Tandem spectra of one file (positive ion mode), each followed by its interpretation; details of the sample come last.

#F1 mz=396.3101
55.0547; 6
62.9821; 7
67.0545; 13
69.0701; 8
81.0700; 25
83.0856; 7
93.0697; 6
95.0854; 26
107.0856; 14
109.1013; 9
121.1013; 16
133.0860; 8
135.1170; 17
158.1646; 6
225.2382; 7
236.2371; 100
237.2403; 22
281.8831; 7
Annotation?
The ion is C23H42NO4+. RT = 4.6 min.
Peaks:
  236.2371 C16H30N+
  135.1170 C10H15+
  121.1013 C9H13+
  109.1013 C8H13+
  107.0856 C8H11+
  95.0854 C7H11+
  93.0697 C7H9+
  83.0856 C6H11+
  81.0700 C6H9+
  69.0701 C5H9+
  67.0545 C5H7+
  55.0547 C4H7+

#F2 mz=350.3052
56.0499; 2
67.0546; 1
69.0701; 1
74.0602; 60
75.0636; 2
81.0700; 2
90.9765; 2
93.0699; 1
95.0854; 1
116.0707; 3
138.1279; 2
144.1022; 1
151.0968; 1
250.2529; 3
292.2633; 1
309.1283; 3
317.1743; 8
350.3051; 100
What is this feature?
The ion is C22H40NO2+. RT = 4.6 min.
Peaks:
  350.3051 precursor
  250.2529 C17H32N+
  116.0707 C5H10NO2+
  74.0602 C3H8NO+

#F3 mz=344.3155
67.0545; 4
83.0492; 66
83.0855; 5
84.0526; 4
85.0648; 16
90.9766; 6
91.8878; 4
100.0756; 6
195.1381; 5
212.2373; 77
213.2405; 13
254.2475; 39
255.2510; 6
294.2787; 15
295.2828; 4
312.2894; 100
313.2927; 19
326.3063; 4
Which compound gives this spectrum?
Likely formula C20H41NO3 ([M+H]+, ion C20H42NO3+). RT = 4.6 min.
Peaks:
  326.3063 C20H40NO2+ (loss of H2O)
  312.2894 C19H38NO2+ (loss of CH4O)
  294.2787 C19H36NO+ (loss of CH6O2)
  254.2475 C16H32NO+ (loss of C4H10O2)
  212.2373 C14H30N+
  100.0756 C5H10NO+
  85.0648 C5H9O+
  83.0855 C6H11+
  83.0492 C5H7O+

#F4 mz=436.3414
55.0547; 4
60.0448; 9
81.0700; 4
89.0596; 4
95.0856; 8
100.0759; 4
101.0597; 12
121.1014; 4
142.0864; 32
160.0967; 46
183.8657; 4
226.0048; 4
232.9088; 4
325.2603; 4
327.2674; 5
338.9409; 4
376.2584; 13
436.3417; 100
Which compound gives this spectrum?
The ion is C26H46NO4+. RT = 4.6 min.
Peaks:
  436.3417 precursor
  327.2674 C23H35O+
  160.0967 C7H14NO3+
  142.0864 C7H12NO2+
  121.1014 C9H13+
  101.0597 C5H9O2+
  100.0759 C5H10NO+
  95.0856 C7H11+
  81.0700 C6H9+
  60.0448 C2H6NO+
  55.0547 C4H7+

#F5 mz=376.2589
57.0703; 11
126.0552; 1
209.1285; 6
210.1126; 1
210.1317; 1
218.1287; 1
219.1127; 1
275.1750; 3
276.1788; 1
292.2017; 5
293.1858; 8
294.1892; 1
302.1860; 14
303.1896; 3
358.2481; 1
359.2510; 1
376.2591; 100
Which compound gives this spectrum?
The ion is C21H34N3O3+. RT = 4.6 min.
Peaks:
  376.2591 precursor
  358.2481 C21H32N3O2+ (loss of H2O)
  302.1860 C17H24N3O2+ (loss of C4H10O)
  293.1858 C16H25N2O3+ (loss of C5H9N)
  292.2017 C16H26N3O2+ (loss of C5H8O)
  275.1750 C16H23N2O2+
  219.1127 C12H15N2O2+
  218.1287 C12H16N3O+
  210.1126 C11H16NO3+
  209.1285 C11H17N2O2+
  126.0552 C6H8NO2+
  57.0703 C4H9+

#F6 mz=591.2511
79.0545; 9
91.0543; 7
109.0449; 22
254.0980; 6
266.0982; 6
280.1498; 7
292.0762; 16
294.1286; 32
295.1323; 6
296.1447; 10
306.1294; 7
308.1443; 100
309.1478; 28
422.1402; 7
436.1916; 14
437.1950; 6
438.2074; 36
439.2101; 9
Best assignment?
Likely formula C33H35FN2O7 ([M+H]+, ion C33H36FN2O7+). RT = 4.7 min.
Peaks:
  422.1402 C24H21FNO5+
  306.1294 C20H17FNO+
  296.1447 C19H19FNO+
  280.1498 C19H19FN+
  266.0982 C17H13FNO+
  254.0980 C16H13FNO+
  109.0449 C7H6F+
  91.0543 C7H7+

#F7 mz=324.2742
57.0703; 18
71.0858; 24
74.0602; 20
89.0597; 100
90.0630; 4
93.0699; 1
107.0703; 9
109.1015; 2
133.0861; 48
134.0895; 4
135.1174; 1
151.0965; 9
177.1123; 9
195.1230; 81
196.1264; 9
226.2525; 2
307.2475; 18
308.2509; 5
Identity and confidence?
The ion is C16H38NO5+. RT = 4.7 min.
Peaks:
  307.2475 C16H35O5+ (loss of NH3)
  195.1230 C8H19O5+
  177.1123 C8H17O4+
  151.0965 C6H15O4+
  133.0861 C6H13O3+
  107.0703 C4H11O3+
  89.0597 C4H9O2+
  71.0858 C5H11+
  57.0703 C4H9+

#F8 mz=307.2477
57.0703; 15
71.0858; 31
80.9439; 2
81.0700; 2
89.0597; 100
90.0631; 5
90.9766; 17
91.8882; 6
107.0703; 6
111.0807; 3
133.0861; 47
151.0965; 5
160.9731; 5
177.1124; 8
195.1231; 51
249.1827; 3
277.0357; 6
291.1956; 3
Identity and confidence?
The ion is C16H35O5+. Co-elutes with F7, which gives this ion as a fragment: possibly formed in the source. RT = 4.7 min.
Peaks:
  195.1231 C8H19O5+
  177.1124 C8H17O4+
  151.0965 C6H15O4+
  133.0861 C6H13O3+
  107.0703 C4H11O3+
  89.0597 C4H9O2+
  71.0858 C5H11+
  57.0703 C4H9+

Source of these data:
Organism or sample type: Homo sapiens
Acquired on: Q Exactive
Run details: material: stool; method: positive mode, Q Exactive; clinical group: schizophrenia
Title: Schizophrenia and aging study
